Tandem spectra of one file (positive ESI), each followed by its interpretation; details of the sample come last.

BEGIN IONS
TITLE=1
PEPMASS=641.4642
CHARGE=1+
458.397 100
86.096 75 C5H12N+
146.982 65 C2H5NaO4P+
582.389 58 C30H58NNaO6P+ (C3H9N lost)
459.401 32
583.391 21
641.463 20 precursor
104.107 13 C5H14NO+
418.411 5
71.074 4
END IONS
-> C33H67N2NaO6P+; most likely C33H67N2O6P as [M+Na]+. No structure assigned. Observed at 4.9 min.

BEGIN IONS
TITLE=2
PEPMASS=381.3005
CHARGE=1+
95.086 100 C7H11+
81.070 95 C6H9+
289.252 84 C20H33O+ (C3H8O3 lost)
121.101 64 C9H13+
87.044 64
381.305 57
109.102 54
67.054 52 C5H7+
135.117 47 C10H15+
93.071 45 C7H9+
271.242 45 C20H31+ (C3H10O4 lost)
107.086 44 C8H11+
184.073 36
83.086 30 C6H11+
290.261 30
69.070 30 C5H9+
119.086 30 C9H11+
149.134 29
365.327 29
177.166 29
131.087 28
159.119 28
123.118 26
163.150 25
79.055 24 C6H7+
57.071 24 C4H9+
145.103 24
133.103 23
END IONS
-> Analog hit: MG 18:3 | [M+H]+ | delta +28.0313 | +C2H4. That gives C23H40O4 ([M+H]+). Reads as C2H4 more (chain two carbons longer, or two methyls). The link is tentative. Observed at 4.9 min.

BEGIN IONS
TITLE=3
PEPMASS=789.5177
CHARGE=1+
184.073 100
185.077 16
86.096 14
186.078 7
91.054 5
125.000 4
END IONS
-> Not annotated. Observed at 5.0 min.

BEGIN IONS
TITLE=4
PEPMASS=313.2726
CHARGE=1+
313.273 100 precursor
57.070 60 C4H9+
71.086 48 C5H11+
95.085 31 C7H11+
85.101 30 C6H13+
57.034 20 C3H5O+
81.070 18 C6H9+
83.086 16 C6H11+
109.101 16 C8H13+
69.070 12 C5H9+
97.101 10 C7H13+
67.054 10 C5H7+
257.247 8 C16H33O2+ (C3H4O lost)
123.117 7 C9H15+ (C10H22O3 lost)
55.055 5 C4H7+
89.060 4
239.236 4 C16H31O+ (C3H6O2 lost)
184.073 4
103.075 3 C5H11O2+
72.089 3
96.089 3
58.074 3
137.133 3 C10H17+ (C9H20O3 lost)
END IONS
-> Composition C19H37O3+; not identified further. Observed at 5.0 min.

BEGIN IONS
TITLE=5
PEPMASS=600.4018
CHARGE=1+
104.107 100 C5H14NO+
541.327 24 C27H51NaO7P+ (C3H9N lost)
146.982 16 C2H5NaO4P+
86.096 16 C5H12N+
542.330 9
600.399 8 precursor
105.112 6
END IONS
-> [M+Na]+ of LPC 22:1, C30H60NO7P. Observed at 5.1 min.

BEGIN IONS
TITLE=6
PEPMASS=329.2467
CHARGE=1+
329.247 100 precursor
121.101 25 C9H13+
81.070 24 C6H9+
95.085 23 C7H11+
93.070 23 C7H9+
133.101 22 C10H13+ (C12H20O2 lost)
119.086 18 C9H11+
161.132 18 C12H17+ (C10H16O2 lost)
109.101 18 C8H13+
131.086 17 C10H11+ (C12H22O2 lost)
67.054 17 C5H7+
107.085 16 C8H11+
145.101 16 C11H13+ (C11H20O2 lost)
147.117 16 C11H15+ (C11H18O2 lost)
175.148 16 C13H19+ (C9H14O2 lost)
135.117 14 C10H15+ (C12H18O2 lost)
91.054 14 C7H7+
105.070 14 C8H9+
173.133 13 C13H17+ (C9H16O2 lost)
311.236 11 C22H31O+ (H2O lost)
117.070 11 C9H9+
159.117 11 C12H15+ (C10H18O2 lost)
215.179 11 C16H23+ (C6H10O2 lost)
149.132 11 C11H17+ (C11H16O2 lost)
163.148 11 C12H19+ (C10H14O2 lost)
187.148 10 C14H19+ (C8H14O2 lost)
201.164 10 C15H21+ (C7H12O2 lost)
123.117 10 C9H15+
END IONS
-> Composition C22H33O2+; not identified further. Observed at 5.1 min.

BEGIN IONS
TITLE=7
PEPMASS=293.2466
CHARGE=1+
95.085 100 C7H11+ (C12H22O2 lost)
109.101 86 C8H13+ (C11H20O2 lost)
81.070 57 C6H9+
123.117 53 C9H15+ (C10H18O2 lost)
275.236 49 C19H31O+ (H2O lost)
293.249 42 precursor
137.133 33 C10H17+ (C9H16O2 lost)
257.226 31 C19H29+ (2 H2O lost)
97.101 27 C7H13+ (C12H20O2 lost)
107.086 25 C8H11+ (C11H22O2 lost)
121.101 24 C9H13+ (C10H20O2 lost)
69.070 23 C5H9+
83.086 21 C6H11+
149.132 19 C11H17+ (C8H16O2 lost)
151.148 19 C11H19+ (C8H14O2 lost)
135.117 19 C10H15+ (C9H18O2 lost)
201.164 17
67.055 16 C5H7+
276.245 14 C19H32O+•
93.070 14 C7H9+
219.174 12 C15H23O+ (C4H10O lost)
161.135 12
57.070 11 C4H9+
258.230 11
219.214 11
209.153 11 C13H21O2+ (C6H12 lost)
143.107 11 C8H15O2+ (C11H18 lost)
159.117 11 C12H15+ (C7H18O2 lost)
END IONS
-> Composition C19H33O2+; not identified further. Observed at 5.1 min.
Possible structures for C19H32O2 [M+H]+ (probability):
- CC1CCC2C3CCCC3(C)CCC2C1(C)CCC(=O)O: 0.06
- none of these: 0.94

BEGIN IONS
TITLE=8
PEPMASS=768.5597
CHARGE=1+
184.073 100 C5H15NO4P+
146.982 30
86.096 22 C5H12N+
185.077 5
END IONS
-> Tentative composition C43H79NO8P+. Observed at 5.1 min.

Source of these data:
Organism: Mus musculus
MS platform: Q-Exactive
Study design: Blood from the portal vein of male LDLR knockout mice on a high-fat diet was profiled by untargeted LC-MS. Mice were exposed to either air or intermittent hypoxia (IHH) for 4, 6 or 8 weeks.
Preparation in this study: Portal vein blood, C18 reversed-phase LC-MS in positive mode on a Q-Exactive.
Material: portal vein blood
Medium: high-fat diet
Genotype: LDLR knockout
Treatment: air (control)
Time: 6 weeks
Latitude and longitude as deposited: 32.84 N, 117.26 W
Method: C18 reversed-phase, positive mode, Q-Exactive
Data set: Mouse Blood Metabolites
